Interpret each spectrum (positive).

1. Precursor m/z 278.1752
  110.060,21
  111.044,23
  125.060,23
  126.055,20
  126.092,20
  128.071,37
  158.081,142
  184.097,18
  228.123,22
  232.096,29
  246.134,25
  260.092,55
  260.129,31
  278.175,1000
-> Ion formula C16H24NO3+; adduct and structure open. Elutes at 2.1 min.

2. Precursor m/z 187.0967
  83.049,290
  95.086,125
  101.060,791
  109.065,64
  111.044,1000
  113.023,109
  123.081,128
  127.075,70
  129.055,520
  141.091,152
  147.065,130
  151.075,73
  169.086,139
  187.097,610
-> Ion formula C9H15O4+; adduct and structure open. Elutes at 3.6 min.

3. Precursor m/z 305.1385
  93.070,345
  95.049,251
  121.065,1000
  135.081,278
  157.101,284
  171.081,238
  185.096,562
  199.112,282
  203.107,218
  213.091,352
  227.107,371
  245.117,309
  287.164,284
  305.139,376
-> Ion formula C17H21O5+; adduct and structure open. Elutes at 7.4 min.

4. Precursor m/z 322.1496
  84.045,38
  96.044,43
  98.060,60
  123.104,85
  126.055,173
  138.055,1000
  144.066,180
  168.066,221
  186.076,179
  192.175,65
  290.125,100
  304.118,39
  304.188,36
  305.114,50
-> Ion C13H24NO8+, likely [M+H]+ of C13H23NO8; structure open. Likely class: Organooxygen compounds. Elutes at 2.0 min.
Candidates for C13H23NO8 [M+H]+, with the chance of each: COC(=O)C(C)OC1C(O)C(CO)OC(OC)C1NC(C)=O: 0.30 | CC(=O)NC1C(OCCCCC(=O)O)OC(CO)C(O)C1O: 0.03 | not listed: 0.67

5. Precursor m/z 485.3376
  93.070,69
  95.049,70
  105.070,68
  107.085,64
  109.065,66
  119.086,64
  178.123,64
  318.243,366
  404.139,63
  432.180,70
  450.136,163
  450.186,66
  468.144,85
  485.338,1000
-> Ion formula C29H45N2O4+; adduct and structure open. Elutes at 4.4 min.

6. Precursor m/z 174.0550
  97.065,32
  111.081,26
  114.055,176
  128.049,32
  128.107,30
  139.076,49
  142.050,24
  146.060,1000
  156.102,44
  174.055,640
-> Ion C10H8NO2+, likely [M+H]+ of C10H7NO2; structure open. Elutes at 2.9 min.
Candidates for C10H7NO2 [M+H]+, with the chance of each: 2-quinolinecarboxylic acid, O=C(O)c1ccc2ccccc2n1: 0.34 | not listed: 0.66

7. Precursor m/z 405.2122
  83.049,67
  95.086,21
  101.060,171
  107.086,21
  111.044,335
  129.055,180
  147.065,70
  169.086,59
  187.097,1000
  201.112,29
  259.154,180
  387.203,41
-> Ion C19H33O9+, likely [M+H]+ of C19H32O9; structure open. Elutes at 6.9 min.

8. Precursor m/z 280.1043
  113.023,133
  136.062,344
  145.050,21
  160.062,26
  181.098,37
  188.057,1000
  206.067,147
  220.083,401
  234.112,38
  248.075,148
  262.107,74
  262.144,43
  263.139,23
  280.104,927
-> Ion C11H14N5O4+, likely [M+H]+ of C11H13N5O4; structure open. Likely class: Carboxylic acids and derivatives. Elutes at 3.1 min.
Candidates for C11H13N5O4 [M+H]+, with the chance of each: COC(=O)CC(Nc1ncnc2nc[nH]c12)C(=O)OC (in silico): 0.17 | not listed: 0.83

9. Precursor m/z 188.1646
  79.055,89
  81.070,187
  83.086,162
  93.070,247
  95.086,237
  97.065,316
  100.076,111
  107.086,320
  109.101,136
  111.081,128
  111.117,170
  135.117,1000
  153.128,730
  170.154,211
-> Ion formula C10H22NO2+; adduct and structure open. Elutes at 5.0 min.

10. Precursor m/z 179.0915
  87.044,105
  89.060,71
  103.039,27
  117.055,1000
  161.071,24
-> Ion C7H15O5+, likely [M+H]+ of C7H14O5; structure open. Elutes at 2.1 min.
Candidates for C7H14O5 [M+H]+, with the chance of each: 2-(2-hydroxyethoxy)ethyl 2-methoxyacetate, COCC(=O)OCCOCCO: 0.17 | not listed: 0.83

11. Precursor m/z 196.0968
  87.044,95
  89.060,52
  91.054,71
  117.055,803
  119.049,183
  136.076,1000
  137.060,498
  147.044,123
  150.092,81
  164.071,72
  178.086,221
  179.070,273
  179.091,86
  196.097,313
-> Ion formula C10H14NO3+; adduct and structure open. Elutes at 2.0 min.

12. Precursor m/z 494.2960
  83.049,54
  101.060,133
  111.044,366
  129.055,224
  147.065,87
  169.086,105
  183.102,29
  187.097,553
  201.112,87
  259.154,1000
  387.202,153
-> Ion C23H44NO10+, likely [M+NH4]+ of C23H40O10; structure open. Elutes at 7.6 min.

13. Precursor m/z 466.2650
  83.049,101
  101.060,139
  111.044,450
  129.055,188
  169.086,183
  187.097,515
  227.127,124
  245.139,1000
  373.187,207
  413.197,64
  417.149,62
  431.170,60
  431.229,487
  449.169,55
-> Ion C21H40NO10+, likely [M+NH4]+ of C21H36O10; structure open. Elutes at 7.2 min.

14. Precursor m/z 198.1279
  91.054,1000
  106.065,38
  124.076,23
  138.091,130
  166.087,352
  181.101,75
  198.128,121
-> Ion formula C14H16N+; adduct and structure open. Elutes at 4.3 min.

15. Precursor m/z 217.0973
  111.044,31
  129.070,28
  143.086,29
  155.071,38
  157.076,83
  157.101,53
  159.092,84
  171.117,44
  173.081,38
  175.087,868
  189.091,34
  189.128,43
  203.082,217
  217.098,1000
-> Ion C12H13N2O2+, likely [M+H]+ of C12H12N2O2; structure open. Likely class: Diazanaphthalenes. Elutes at 7.4 min.

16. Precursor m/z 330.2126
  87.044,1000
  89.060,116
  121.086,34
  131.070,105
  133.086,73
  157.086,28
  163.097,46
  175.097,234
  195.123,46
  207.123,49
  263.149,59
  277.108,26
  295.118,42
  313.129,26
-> Ion formula C13H32NO8+; adduct and structure open. This ion alone may not settle the call. Elutes at 3.0 min.

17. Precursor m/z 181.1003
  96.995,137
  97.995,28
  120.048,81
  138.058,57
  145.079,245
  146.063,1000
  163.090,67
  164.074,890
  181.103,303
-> Ion C6H17N2O2S+, likely [M+H]+ of C6H16N2O2S; structure open. Elutes at 0.6 min.

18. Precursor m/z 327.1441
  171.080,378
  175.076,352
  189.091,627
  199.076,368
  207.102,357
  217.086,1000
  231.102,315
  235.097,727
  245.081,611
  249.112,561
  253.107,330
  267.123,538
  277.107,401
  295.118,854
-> Ion formula C16H23O7+; adduct and structure open. Elutes at 6.2 min.

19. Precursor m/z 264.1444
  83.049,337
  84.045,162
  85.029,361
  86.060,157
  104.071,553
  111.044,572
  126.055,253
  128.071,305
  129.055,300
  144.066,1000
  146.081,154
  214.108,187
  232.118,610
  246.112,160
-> Ion C11H22NO6+, likely [M+H]+ of C11H21NO6; structure open. Likely class: Organooxygen compounds. Elutes at 1.1 min.

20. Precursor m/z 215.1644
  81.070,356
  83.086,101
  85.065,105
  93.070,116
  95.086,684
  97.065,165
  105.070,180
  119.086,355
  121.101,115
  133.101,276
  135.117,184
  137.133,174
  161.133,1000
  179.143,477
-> Ion formula C12H23O3+; adduct and structure open. Elutes at 7.0 min.

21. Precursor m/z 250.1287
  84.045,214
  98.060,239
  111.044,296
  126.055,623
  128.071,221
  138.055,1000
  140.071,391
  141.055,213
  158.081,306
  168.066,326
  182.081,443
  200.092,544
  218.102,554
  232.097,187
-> Ion C10H20NO6+, likely [M+H]+ of C10H19NO6; structure open. Likely class: Organooxygen compounds. Elutes at 1.2 min.

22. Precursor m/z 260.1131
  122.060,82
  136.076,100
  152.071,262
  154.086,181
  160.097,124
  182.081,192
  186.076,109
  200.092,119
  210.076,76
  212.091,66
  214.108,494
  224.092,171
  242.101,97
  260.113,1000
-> Ion C11H18NO6+, likely [M+H]+ of C11H17NO6; structure open. Likely class: Carboxylic acids and derivatives. Elutes at 1.2 min.

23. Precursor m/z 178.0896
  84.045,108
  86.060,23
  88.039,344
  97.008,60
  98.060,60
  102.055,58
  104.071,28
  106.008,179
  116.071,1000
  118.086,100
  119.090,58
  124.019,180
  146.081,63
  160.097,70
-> Ion formula C7H16NO2S+; adduct and structure open. Elutes at 0.6 min.
Candidates for C7H16NO2S [M]+, with the chance of each: (3-amino-4-methoxy-4-oxobutyl)-dimethylsulfanium, COC(=O)C(N)CC[S+](C)C: 0.31 | not listed: 0.69

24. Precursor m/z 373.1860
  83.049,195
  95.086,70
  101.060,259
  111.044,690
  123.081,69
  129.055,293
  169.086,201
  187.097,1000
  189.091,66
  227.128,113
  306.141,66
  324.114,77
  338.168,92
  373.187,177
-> Ion formula C18H29O8+; adduct and structure open. Elutes at 6.6 min.

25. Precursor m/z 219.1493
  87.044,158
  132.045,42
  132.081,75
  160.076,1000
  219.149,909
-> Ion formula C13H19N2O+; adduct and structure open. Likely class: Indoles and derivatives. Elutes at 2.0 min.
Candidates, with the chance of each: Cinobufotenine, C[N+](C)(C)CCc1c[nH]c2ccc(O)cc12 as [M]+: 0.18 | N-despropyl ropinirole, CCCNCCc1cccc2c1CC(=O)N2 as [M+H]+: 0.03 | not listed: 0.79

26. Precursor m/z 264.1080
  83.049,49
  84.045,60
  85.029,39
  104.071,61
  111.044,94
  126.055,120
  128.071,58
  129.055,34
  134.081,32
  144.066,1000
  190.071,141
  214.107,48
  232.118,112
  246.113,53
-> Ion C10H18NO7+, likely [M+H]+ of C10H17NO7; structure open. Elutes at 1.4 min.
Candidates for C10H17NO7 [M+H]+, with the chance of each: CC(O)C(NC(CCCC(=O)O)C(=O)O)C(=O)O: 0.09 | 2-acetamido-5-(2,3-dihydroxypropoxy)-5-oxopentanoic acid, CC(=O)NC(CCC(=O)OCC(O)CO)C(=O)O: 0.08 | not listed: 0.83

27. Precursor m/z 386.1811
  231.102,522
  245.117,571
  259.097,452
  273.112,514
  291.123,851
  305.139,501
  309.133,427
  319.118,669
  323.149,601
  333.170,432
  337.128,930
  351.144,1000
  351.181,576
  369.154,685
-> No confident match or formula. Elutes at 6.5 min.

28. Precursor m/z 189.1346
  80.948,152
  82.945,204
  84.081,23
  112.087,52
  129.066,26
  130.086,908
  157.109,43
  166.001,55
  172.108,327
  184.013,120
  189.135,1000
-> Ion C7H17N4O2+, likely [M+H]+ of C7H16N4O2; structure open. Likely class: Carboxylic acids and derivatives. Elutes at 0.6 min.
Candidates for C7H16N4O2 [M+H]+, with the chance of each: Arginine methyl ester, COC(=O)C(N)CCCN=C(N)N: 0.28 | not listed: 0.72

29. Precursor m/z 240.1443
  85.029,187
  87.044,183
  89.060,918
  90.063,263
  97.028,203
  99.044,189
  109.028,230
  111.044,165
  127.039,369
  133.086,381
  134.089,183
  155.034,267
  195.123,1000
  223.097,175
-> Ion formula C9H22NO6+; adduct and structure open. Elutes at 0.9 min.

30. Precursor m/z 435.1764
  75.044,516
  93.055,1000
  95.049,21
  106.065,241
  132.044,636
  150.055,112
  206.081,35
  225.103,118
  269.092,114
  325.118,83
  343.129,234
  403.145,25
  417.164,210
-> Ion C21H27N2O8+, likely [M+H]+ of C21H26N2O8; structure open. Elutes at 5.3 min.
Candidates for C21H26N2O8 [M+H]+, with the chance of each: O=C(Nc1ccc(Cc2ccc(NC(=O)OCC(O)CO)cc2)cc1)OCC(O)CO (in silico): 0.20 | O=C(Nc1ccc(Cc2ccc(NC(=O)OC(CO)CO)cc2)cc1)OC(CO)CO: 0.03 | not listed: 0.77

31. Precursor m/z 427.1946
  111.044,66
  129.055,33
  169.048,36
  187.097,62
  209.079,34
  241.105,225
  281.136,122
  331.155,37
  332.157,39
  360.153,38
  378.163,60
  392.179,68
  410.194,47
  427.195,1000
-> Ion C19H32NaO9+, likely [M+Na]+ of C19H32O9; structure open. This ion alone may not settle the call. Elutes at 6.9 min.

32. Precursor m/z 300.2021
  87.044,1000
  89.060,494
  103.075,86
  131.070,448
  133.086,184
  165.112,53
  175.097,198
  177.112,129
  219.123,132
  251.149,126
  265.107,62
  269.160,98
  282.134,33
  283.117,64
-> Ion C12H30NO7+, likely [M+NH4]+ of C12H26O7; structure open. Likely class: Organooxygen compounds. Elutes at 3.5 min.
Candidates for C12H26O7 [M+NH4]+, with the chance of each: COC(COCCOCCOCCOCCO)OC: 0.27 | not listed: 0.73

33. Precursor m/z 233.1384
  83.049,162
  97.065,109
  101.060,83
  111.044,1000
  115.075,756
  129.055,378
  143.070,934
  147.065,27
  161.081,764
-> Ion C11H21O5+, likely [M+H]+ of C11H20O5; structure open. Elutes at 5.6 min.
Candidates for C11H20O5 [M+H]+, with the chance of each: 6-O-(4-hydroxybutyl) 1-O-methyl hexanedioate, COC(=O)CCCCC(=O)OCCCCO: 0.26 | 7-(4-hydroxybutoxy)-7-oxoheptanoic acid, O=C(O)CCCCCC(=O)OCCCCO: 0.16 | neopentyl glycol adipate, CC(C)(CO)COC(=O)CCCCC(=O)O: 0.03 | not listed: 0.55

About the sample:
Source given for the study: Ocean Environmental Samples
Instrument: Q Exactive
Study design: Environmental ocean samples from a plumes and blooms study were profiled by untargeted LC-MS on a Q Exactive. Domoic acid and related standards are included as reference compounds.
Method: Q Exactive LC-MS
Data set: 220420 PlumesBlooms EnvMetabOrbi
Tags: Ocean
Accession: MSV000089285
